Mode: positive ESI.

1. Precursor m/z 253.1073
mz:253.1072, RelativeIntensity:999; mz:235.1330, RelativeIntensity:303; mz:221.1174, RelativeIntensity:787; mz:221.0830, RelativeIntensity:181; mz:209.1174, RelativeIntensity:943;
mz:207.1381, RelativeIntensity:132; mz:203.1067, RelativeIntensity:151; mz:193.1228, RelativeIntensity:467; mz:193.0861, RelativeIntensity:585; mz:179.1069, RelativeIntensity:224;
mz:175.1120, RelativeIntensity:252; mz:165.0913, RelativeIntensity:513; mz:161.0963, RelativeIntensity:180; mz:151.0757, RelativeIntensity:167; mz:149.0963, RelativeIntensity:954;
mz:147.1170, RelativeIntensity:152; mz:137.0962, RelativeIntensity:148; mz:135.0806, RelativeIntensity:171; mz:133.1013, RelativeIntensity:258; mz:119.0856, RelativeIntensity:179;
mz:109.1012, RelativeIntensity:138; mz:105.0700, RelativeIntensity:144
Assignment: Composition C13H17O5+; not identified further. Observed at 462 s.
Annotated peaks: 105.0700: C8H9+ loss of C5H8O5 | 109.1012: C8H13+ loss of C5H4O5 | 119.0856: C9H11+ loss of C4H6O5 | 133.1013: C10H13+ loss of C3H4O5 | 135.0806: C9H11O+ loss of C4H6O4 | 137.0962: C9H13O+ loss of C4H4O4 | 147.1170: C11H15+ loss of C2H2O5 | 149.0963: C10H13O+ loss of C3H4O4 | 151.0757: C9H11O2+ loss of C4H6O3 | 161.0963: C11H13O+ loss of C2H4O4 | 165.0913: C10H13O2+ loss of C3H4O3 | 175.1120: C12H15O+ loss of CH2O4 | 179.1069: C11H15O2+ loss of C2H2O3 | 193.0861: C11H13O3+ loss of C2H4O2 | 209.1174: C12H17O3+ loss of CO2 | 253.1072: C13H17O5+ precursor

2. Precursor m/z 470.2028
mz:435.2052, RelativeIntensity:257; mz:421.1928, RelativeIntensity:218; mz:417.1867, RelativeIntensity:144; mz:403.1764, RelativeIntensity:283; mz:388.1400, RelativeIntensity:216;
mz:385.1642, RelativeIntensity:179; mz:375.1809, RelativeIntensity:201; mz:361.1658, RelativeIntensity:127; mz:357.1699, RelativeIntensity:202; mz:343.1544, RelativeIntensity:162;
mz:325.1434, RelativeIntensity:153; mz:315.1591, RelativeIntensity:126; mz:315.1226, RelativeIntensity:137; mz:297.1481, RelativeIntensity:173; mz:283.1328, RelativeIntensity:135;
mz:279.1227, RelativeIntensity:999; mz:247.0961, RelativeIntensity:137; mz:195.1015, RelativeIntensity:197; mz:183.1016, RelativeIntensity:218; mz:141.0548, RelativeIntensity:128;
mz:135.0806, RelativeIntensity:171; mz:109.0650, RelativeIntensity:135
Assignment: Composition C22H32NO10+; not identified further. Observed at 463 s.
Annotated peaks: 109.0650: C7H9O+ | 135.0806: C9H11O+ | 141.0548: C7H9O3+ | 183.1016: C10H15O3+ | 195.1015: C11H15O3+ | 247.0961: C14H15O4+ | 279.1227: C15H19O5+ loss of C7H13NO5 | 297.1481: C19H21O3+ loss of C3H11NO7 | 315.1591: C19H23O4+ loss of C3H9NO6 | 325.1434: C20H21O4+ loss of C2H11NO6 | 343.1544: C20H23O5+ loss of C2H9NO5 | 357.1699: C21H25O5+ loss of CH7NO5 | 361.1658: C20H25O6+ loss of C2H7NO4 | 375.1809: C21H27O6+ loss of CH5NO4 | 388.1400: C20H22NO7+ loss of C2H10O3

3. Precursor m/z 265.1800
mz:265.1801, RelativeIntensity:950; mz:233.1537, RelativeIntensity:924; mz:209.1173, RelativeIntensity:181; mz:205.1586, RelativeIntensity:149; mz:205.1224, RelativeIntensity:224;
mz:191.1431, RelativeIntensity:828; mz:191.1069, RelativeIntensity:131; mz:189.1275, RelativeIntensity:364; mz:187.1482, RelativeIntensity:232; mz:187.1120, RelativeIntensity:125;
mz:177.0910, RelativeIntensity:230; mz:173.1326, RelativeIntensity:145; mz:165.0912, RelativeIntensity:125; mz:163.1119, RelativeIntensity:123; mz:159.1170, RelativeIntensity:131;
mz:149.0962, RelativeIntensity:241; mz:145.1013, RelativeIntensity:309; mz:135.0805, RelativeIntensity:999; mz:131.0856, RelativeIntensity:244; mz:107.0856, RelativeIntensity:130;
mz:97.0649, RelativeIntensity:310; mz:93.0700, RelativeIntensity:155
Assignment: Likely formula C16H24O3 ([M+H]+, ion C16H25O3+). Observed at 466 s.
Annotated peaks: 93.0700: C7H9+ loss of C9H16O3 | 97.0649: C6H9O+ loss of C10H16O2 | 107.0856: C8H11+ loss of C8H14O3 | 131.0856: C10H11+ loss of C6H14O3 | 135.0805: C9H11O+ loss of C7H14O2 | 145.1013: C11H13+ loss of C5H12O3 | 149.0962: C10H13O+ loss of C6H12O2 | 159.1170: C12H15+ loss of C4H10O3 | 163.1119: C11H15O+ loss of C5H10O2 | 165.0912: C10H13O2+ loss of C6H12O | 173.1326: C13H17+ loss of C3H8O3 | 177.0910: C11H13O2+ loss of C5H12O | 187.1120: C13H15O+ loss of C3H10O2 | 187.1482: C14H19+ loss of C2H6O3 | 189.1275: C13H17O+ loss of C3H8O2 | 191.1069: C12H15O2+ loss of C4H10O | 191.1431: C13H19O+ loss of C3H6O2 | 205.1224: C13H17O2+ loss of C3H8O | 205.1586: C14H21O+ loss of C2H4O2 | 209.1173: C12H17O3+ loss of C4H8 | 233.1537: C15H21O2+ loss of CH4O | 265.1801: C16H25O3+ precursor

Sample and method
Source given for the study: Ocean Environmental Samples
Instrument: Q Exactive
Method: Q Exactive LC-MS
Dataset: 220420 PlumesBlooms EnvMetabOrbi
